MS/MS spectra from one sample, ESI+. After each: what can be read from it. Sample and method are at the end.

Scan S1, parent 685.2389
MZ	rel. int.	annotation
163.0598	1.000	C6H11O5+
127.0381	0.383	C6H7O3+
145.0478	0.383
622.0308	0.236
325.1116	0.191	C12H21O10+
261.0369	0.123
283.1164	0.092	C14H19O6+
279.0424	0.079
365.1006	0.072	C21H17O6+
514.5745	0.071
ID: Composition C24H45O22+; not identified further. RT = 0.8 min

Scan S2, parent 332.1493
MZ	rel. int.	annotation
149.0594	1.000	C9H9O2+ (loss of C9H13NO3)
105.0343	0.308	C7H5O+
149.0890	0.165
313.2105	0.134
229.0790	0.119
131.9743	0.075
150.0616	0.073
262.8895	0.073
121.1006	0.072	C9H13+
162.0080	0.066
ID: Composition C18H22NO5+; not identified further. RT = 2.1 min

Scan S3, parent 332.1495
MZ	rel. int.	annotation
149.0593	1.000	C9H9O2+ (loss of C9H13NO3)
105.0360	0.260
265.1320	0.233	C14H19NO4+•
247.1199	0.170	C14H17NO3+•
225.0393	0.084
266.1373	0.078
312.9093	0.064
193.0344	0.058
150.0651	0.055
202.9973	0.054
ID: Composition C18H22NO5+; not identified further. RT = 6.1 min.
Possible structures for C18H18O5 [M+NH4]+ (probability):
  Diethylene glycol dibenzoate, O=C(OCCOCCOC(=O)c1ccccc1)c1ccccc1 (0.30)
  other (0.70)

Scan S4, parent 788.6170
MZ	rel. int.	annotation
184.0730	1.000	C5H15NO4P+
786.5399	0.243
603.5343	0.120	C39H71O4+ (loss of C5H16NO4P)
787.0365	0.112
185.0743	0.072
604.5419	0.061	C35H75NO4P+ (loss of C9H12O4)
ID: Level 3: PC 36:1 | C44H86NO8P | [M+H]+. RT = 9.6 min

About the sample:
Organism or sample type: Homo sapiens
Instrument: maXis
This injection: extract: methanol-water (4:1); clinical group: healthy; method: positive ESI, C18 RP-UPLC, maXis Impact, 5 uL injection; material: breast milk
Repository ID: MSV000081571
